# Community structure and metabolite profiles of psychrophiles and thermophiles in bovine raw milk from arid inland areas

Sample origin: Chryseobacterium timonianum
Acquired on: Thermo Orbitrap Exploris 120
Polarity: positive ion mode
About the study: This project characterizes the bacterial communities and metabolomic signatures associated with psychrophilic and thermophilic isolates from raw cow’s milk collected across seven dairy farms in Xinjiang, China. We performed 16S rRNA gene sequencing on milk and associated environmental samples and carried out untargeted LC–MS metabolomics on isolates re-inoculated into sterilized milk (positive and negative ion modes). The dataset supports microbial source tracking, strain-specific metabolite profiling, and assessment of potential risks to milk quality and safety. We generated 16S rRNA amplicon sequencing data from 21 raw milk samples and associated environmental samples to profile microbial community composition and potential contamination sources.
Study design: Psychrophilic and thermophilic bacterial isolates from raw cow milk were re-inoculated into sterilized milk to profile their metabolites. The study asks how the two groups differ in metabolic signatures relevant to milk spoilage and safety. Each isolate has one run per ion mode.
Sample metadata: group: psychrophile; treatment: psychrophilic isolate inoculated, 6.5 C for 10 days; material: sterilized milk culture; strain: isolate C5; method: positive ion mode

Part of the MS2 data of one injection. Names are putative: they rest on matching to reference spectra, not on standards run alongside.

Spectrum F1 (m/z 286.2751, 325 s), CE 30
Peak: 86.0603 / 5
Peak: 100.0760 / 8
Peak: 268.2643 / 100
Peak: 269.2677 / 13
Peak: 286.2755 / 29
Likely formula C17H35NO2 ([M+H]+, ion C17H36NO2+). Confidence 0.88.
Peaks: 286.2755: C17H36NO2+ (precursor) | 268.2643: C17H34NO+ | 100.0760: C5H10NO+ | 86.0603: C4H8NO+

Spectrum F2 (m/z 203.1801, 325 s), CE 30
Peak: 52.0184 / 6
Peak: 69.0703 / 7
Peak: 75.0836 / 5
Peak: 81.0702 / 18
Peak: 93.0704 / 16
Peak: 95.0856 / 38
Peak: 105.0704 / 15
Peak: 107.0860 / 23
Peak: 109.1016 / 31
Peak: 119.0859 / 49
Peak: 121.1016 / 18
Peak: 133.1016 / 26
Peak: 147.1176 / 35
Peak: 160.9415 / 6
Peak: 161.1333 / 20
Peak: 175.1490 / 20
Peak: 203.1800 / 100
Ion formula C15H23+; adduct and structure open. Confidence 1.00.
Peaks: 203.1800: C15H23+ (precursor) | 175.1490: C13H19+ | 161.1333: C12H17+ | 147.1176: C11H15+ | 133.1016: C10H13+ | 121.1016: C9H13+ | 119.0859: C9H11+ | 109.1016: C8H13+ | 107.0860: C8H11+ | 105.0704: C8H9+ | 95.0856: C7H11+ | 93.0704: C7H9+ | 81.0702: C6H9+ | 69.0703: C5H9+

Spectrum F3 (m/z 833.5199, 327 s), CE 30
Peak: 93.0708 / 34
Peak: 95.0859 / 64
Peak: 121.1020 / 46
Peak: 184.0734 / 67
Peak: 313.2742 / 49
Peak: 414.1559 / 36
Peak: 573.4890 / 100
No confident match or formula.

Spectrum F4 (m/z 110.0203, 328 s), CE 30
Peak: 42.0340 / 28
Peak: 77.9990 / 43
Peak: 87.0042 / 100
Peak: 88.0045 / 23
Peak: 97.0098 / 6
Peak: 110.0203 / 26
No confident match or formula.

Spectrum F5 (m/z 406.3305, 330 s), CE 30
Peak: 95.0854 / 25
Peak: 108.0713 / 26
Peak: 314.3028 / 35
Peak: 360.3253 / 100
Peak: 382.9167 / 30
Ion formula C23H45NNaO3+; adduct and structure open. Another ion of the same compound would help confirm this. Confidence 0.91.
Peaks: 360.3253: C22H43NNaO+ | 95.0854: C7H11+

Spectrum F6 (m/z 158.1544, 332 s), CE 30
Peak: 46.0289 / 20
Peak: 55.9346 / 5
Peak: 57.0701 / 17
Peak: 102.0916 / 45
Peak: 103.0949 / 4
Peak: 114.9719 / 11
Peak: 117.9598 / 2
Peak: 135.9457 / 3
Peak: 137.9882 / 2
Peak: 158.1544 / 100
Likely formula C9H19NO ([M+H]+, ion C9H20NO+). Confidence 0.95.
Peaks: 158.1544: C9H20NO+ (precursor) | 102.0916: C5H12NO+ | 57.0701: C4H9+ | 46.0289: CH4NO+

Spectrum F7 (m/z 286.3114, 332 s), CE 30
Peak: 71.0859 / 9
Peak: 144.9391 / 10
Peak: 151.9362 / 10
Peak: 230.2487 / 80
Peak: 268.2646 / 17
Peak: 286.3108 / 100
Ion formula C18H40NO+; adduct and structure open. Confidence 0.98.
Peaks: 286.3108: C18H40NO+ (precursor) | 230.2487: C14H32NO+ | 71.0859: C5H11+

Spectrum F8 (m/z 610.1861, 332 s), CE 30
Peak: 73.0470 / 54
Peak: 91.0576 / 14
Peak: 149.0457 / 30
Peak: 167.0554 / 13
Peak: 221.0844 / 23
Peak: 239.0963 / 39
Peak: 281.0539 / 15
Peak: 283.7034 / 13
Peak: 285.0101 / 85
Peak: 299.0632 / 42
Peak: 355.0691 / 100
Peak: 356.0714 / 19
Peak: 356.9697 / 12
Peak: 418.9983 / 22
Not annotated.

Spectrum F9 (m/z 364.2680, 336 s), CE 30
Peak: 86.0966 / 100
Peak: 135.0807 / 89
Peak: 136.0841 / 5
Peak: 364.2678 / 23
Level 4: C22H37NOS | [M+H]+.
Peaks: 364.2678: C22H38NOS+ (precursor) | 135.0807: C9H11O+ | 86.0966: C5H12N+

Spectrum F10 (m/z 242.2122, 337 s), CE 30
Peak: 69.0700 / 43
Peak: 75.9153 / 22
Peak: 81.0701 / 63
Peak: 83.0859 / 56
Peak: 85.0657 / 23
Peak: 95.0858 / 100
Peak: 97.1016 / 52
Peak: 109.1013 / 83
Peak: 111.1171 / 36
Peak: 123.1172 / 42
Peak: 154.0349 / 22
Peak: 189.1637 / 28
Ion formula C14H28NO2+; adduct and structure open. Confidence 1.00.
Peaks: 189.1637: C14H21+ | 123.1172: C9H15+ | 111.1171: C8H15+ | 109.1013: C8H13+ | 97.1016: C7H13+ | 95.0858: C7H11+ | 85.0657: C5H9O+ | 83.0859: C6H11+ | 81.0701: C6H9+ | 69.0700: C5H9+

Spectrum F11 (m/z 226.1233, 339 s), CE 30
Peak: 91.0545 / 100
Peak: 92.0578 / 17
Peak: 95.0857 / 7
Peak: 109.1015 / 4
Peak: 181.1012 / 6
Ion formula C15H16NO+; adduct and structure open. Confidence 1.00.
Peaks: 181.1012: C14H13+ | 95.0857: C7H11+ | 91.0545: C7H7+

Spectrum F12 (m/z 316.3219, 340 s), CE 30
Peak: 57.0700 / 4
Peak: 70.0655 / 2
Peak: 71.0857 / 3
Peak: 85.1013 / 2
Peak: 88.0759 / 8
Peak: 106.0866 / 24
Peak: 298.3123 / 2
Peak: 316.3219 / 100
Ion formula C19H42NO2+; adduct and structure open. Confidence 1.00.
Peaks: 316.3219: C19H42NO2+ (precursor) | 298.3123: C19H40NO+ | 85.1013: C6H13+ | 71.0857: C5H11+ | 57.0700: C4H9+

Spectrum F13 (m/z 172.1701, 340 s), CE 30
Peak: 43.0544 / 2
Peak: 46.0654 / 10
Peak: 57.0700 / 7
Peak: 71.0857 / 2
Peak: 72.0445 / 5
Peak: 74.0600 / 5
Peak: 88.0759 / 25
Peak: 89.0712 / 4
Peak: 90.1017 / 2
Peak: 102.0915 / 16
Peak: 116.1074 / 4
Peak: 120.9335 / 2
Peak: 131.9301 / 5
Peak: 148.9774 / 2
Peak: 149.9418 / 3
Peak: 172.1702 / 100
Likely formula C10H21NO ([M+H]+, ion C10H22NO+). Confidence 1.00.
Peaks: 172.1702: C10H22NO+ (precursor) | 116.1074: C6H14NO+ | 102.0915: C5H12NO+ | 88.0759: C4H10NO+ | 74.0600: C3H8NO+ | 72.0445: C3H6NO+ | 71.0857: C5H11+ | 57.0700: C4H9+ | 46.0654: C2H8N+ | 43.0544: C3H7+
Chance of each structure for C10H21NO [M+H]+: Decanamide, CCCCCCCCCC(N)=O 0.35 | other 0.65

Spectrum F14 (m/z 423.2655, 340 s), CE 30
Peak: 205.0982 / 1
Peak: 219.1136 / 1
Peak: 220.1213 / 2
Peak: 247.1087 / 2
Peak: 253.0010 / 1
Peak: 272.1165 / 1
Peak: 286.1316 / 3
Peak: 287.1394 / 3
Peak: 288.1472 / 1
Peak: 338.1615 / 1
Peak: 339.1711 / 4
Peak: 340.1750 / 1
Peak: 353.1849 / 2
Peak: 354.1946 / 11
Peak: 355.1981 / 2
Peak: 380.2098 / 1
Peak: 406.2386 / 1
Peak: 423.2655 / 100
Ion formula probably C26H35N2O3+. Confidence 0.58.
Peaks: 423.2655: C26H35N2O3+ (precursor) | 406.2386: C26H32NO3+ | 354.1946: C21H26N2O3+• | 339.1711: C20H23N2O3+ | 287.1394: C16H19N2O3+ | 286.1316: C16H18N2O3+• | 247.1087: C13H15N2O3+ | 220.1213: C12H16N2O2+• | 219.1136: C12H15N2O2+ | 205.0982: C11H13N2O2+

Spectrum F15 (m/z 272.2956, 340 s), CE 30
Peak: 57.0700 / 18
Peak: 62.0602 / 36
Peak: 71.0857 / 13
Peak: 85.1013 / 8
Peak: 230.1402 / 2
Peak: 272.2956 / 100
Likely formula C17H37NO ([M+H]+, ion C17H38NO+). Confidence 0.99.
Peaks: 272.2956: C17H38NO+ (precursor) | 85.1013: C6H13+ | 71.0857: C5H11+ | 62.0602: C2H8NO+ | 57.0700: C4H9+
Chance of each structure for C17H37NO [M+H]+: CCCCCCCCCCCCCC(C)NCCO (in silico) 0.12 | 2-pentadecoxyethanamine, CCCCCCCCCCCCCCCOCCN 0.10 | other 0.78

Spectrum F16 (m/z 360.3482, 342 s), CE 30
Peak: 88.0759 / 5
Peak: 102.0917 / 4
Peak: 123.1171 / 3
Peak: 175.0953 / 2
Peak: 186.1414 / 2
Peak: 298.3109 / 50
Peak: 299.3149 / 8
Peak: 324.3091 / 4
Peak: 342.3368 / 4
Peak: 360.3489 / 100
Likely formula C21H45NO3 ([M+H]+, ion C21H46NO3+). Confidence 0.87.
Peaks: 360.3489: C21H46NO3+ (precursor) | 342.3368: C21H44NO2+ | 298.3109: C19H40NO+ | 123.1171: C9H15+ | 102.0917: C5H12NO+ | 88.0759: C4H10NO+
Chance of each structure for C21H45NO3 [M+H]+: CCCCCCCCCCCCCCCN(CCO)CCOCCO (in silico) 0.21 | other 0.79

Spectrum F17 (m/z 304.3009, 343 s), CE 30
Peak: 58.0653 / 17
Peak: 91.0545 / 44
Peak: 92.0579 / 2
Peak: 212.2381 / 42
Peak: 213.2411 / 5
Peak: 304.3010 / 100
Ion formula C21H38N+; adduct and structure open. Class: Benzene and substituted derivatives. Confidence 1.00.
Peaks: 304.3010: C21H38N+ (precursor) | 212.2381: C14H30N+ | 91.0545: C7H7+ | 58.0653: C3H8N+

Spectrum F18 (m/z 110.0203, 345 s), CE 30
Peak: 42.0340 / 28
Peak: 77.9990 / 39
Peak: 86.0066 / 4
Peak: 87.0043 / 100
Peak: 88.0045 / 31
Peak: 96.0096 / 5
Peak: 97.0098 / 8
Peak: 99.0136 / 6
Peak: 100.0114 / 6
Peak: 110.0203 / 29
No confident match or formula.

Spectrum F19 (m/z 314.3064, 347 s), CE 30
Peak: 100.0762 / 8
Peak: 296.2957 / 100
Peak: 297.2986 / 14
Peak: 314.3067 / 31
Likely formula C19H39NO2 ([M+H]+, ion C19H40NO2+). Confidence 0.90.
Peaks: 314.3067: C19H40NO2+ (precursor) | 296.2957: C19H38NO+ | 100.0762: C5H10NO+

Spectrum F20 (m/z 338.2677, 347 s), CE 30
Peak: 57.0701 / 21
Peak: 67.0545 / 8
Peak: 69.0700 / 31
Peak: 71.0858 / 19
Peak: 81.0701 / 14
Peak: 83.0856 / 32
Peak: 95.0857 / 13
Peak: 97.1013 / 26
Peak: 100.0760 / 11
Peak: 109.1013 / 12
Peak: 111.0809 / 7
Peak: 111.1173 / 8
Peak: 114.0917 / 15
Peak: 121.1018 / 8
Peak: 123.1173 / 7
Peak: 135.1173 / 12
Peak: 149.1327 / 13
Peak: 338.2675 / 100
Ion formula C18H37NNaO3+; adduct and structure open. Another ion of the same compound would help confirm this. Confidence 0.95.
Peaks: 338.2675: C18H37NNaO3+ (precursor) | 149.1327: C11H17+ | 135.1173: C10H15+ | 123.1173: C9H15+ | 121.1018: C9H13+ | 114.0917: C6H12NO+ | 111.1173: C8H15+ | 111.0809: C7H11O+ | 109.1013: C8H13+ | 100.0760: C5H10NO+ | 97.1013: C7H13+ | 95.0857: C7H11+ | 83.0856: C6H11+ | 81.0701: C6H9+ | 71.0858: C5H11+ | 69.0700: C5H9+ | 67.0545: C5H7+ | 57.0701: C4H9+

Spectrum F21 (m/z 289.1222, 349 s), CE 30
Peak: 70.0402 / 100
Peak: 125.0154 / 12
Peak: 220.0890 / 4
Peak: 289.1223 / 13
Best structure, with high confidence: Myclobutanil, CCCCC(C#N)(Cn1cncn1)c1ccc(Cl)cc1 (C15H17ClN4, [M+H]+). Class: Benzene and substituted derivatives. Confidence 1.00.
Peaks: 289.1223: C15H18ClN4+ (precursor) | 220.0890: C13H15ClN+ (piece *CC(C#N)(CCCC)c1ccc(Cl)cc1) | 125.0154: C7H6Cl+ chlorobenzyl
Chance of each structure for C15H17ClN4 [M+H]+: Myclobutanil, CCCCC(C#N)(Cn1cncn1)c1ccc(Cl)cc1 1.00 | other 0.00

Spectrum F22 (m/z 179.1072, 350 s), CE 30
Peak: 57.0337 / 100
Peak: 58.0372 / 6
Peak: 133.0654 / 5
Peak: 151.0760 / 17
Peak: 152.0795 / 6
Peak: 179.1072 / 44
Ion formula C11H15O2+; adduct and structure open. Confidence 1.00.
Peaks: 179.1072: C11H15O2+ (precursor) | 151.0760: C9H11O2+ | 133.0654: C9H9O+ | 57.0337: C3H5O+

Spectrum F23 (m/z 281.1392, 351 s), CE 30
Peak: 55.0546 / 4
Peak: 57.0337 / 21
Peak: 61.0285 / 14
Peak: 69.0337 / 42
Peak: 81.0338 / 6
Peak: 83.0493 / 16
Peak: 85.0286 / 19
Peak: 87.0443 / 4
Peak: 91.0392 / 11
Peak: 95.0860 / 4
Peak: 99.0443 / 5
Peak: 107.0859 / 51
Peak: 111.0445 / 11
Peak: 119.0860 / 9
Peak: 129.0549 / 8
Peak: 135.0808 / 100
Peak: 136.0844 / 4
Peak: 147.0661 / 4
Ion formula C15H21O5+; adduct and structure open. Confidence 1.00.
Peaks: 147.0661: C6H11O4+ | 135.0808: C9H11O+ | 129.0549: C6H9O3+ | 119.0860: C9H11+ | 111.0445: C6H7O2+ | 107.0859: C8H11+ | 99.0443: C5H7O2+ | 95.0860: C7H11+ | 91.0392: C3H7O3+ | 87.0443: C4H7O2+ | 85.0286: C4H5O2+ | 83.0493: C5H7O+ | 81.0338: C5H5O+ | 69.0337: C4H5O+ | 61.0285: C2H5O2+ | 57.0337: C3H5O+ | 55.0546: C4H7+
Chance of each structure for C15H22O6 [M+H-H2O]+: Cc1ccc(C2OC(CO)C(O)C(C(O)CO)O2)cc1C 0.27 | Cc1ccc(C2OCC(O)C(C(O)C(O)CO)O2)cc1C 0.09 | Cc1ccc(C2OCC(O)C(C(O)C(O)CO)O2)c(C)c1 0.07 | other 0.57

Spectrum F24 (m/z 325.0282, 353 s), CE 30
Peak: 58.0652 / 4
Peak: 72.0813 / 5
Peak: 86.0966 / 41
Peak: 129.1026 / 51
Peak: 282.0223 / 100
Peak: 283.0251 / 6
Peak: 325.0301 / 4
C12H15Cl3N2O2, [M+H]+, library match (level 2). SMILES C(N)(=O)N(CCC)CCOc1c(Cl)cc(Cl)cc1Cl.
Peaks: 325.0301: C12H16Cl3N2O2+ (precursor) | 282.0223: C11H15Cl3NO+ | 129.1026: C6H13N2O+ (piece *CCN(CCC)C(N)=O) | 86.0966: C5H12N+ | 72.0813: C4H10N+ | 58.0652: C3H8N+

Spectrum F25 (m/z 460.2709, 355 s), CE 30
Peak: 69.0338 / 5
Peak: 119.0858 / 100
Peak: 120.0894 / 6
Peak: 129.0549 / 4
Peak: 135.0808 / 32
The ion is best explained as C26H38NO6+.
Peaks: 135.0808: C9H11O+ | 129.0549: C6H9O3+ | 119.0858: C9H11+ | 69.0338: C4H5O+

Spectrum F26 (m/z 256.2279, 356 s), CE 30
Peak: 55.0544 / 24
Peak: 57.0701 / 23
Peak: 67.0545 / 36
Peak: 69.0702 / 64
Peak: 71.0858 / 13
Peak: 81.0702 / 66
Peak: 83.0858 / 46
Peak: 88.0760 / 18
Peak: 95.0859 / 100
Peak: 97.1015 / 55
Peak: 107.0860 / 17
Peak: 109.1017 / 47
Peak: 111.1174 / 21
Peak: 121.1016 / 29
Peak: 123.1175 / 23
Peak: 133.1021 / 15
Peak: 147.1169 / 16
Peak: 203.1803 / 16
Likely formula C15H26O2 ([M+NH4]+, ion C15H30NO2+). Confidence 0.87.
Peaks: 203.1803: C15H23+ | 133.1021: C10H13+ | 123.1175: C9H15+ | 121.1016: C9H13+ | 111.1174: C8H15+ | 109.1017: C8H13+ | 107.0860: C8H11+ | 97.1015: C7H13+ | 95.0859: C7H11+ | 83.0858: C6H11+ | 81.0702: C6H9+ | 71.0858: C5H11+ | 69.0702: C5H9+ | 67.0545: C5H7+ | 57.0701: C4H9+ | 55.0544: C4H7+

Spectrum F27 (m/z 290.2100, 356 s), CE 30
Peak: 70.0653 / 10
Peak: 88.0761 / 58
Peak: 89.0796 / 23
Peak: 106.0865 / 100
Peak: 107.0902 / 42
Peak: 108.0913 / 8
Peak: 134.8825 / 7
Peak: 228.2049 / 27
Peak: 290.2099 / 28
Ion formula C16H29NNaO2+; adduct and structure open. Another ion of the same compound would help confirm this. Confidence 0.96.
Peaks: 290.2099: C16H29NNaO2+ (precursor) | 106.0865: C4H12NO2+ | 88.0761: C4H10NO+ | 70.0653: C4H8N+

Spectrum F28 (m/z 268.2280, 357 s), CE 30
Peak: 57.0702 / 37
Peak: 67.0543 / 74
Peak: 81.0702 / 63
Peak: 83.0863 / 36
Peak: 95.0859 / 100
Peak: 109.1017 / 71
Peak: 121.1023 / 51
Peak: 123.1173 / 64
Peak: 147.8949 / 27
Ion formula C16H30NO2+; adduct and structure open. Confidence 0.98.
Peaks: 123.1173: C9H15+ | 121.1023: C9H13+ | 109.1017: C8H13+ | 95.0859: C7H11+ | 83.0863: C6H11+ | 81.0702: C6H9+ | 67.0543: C5H7+ | 57.0702: C4H9+

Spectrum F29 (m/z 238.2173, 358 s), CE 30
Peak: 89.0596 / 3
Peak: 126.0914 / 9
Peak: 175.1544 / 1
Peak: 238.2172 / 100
Ion formula C15H28NO+; adduct and structure open. Confidence 0.91.
Peaks: 238.2172: C15H28NO+ (precursor) | 126.0914: C7H12NO+
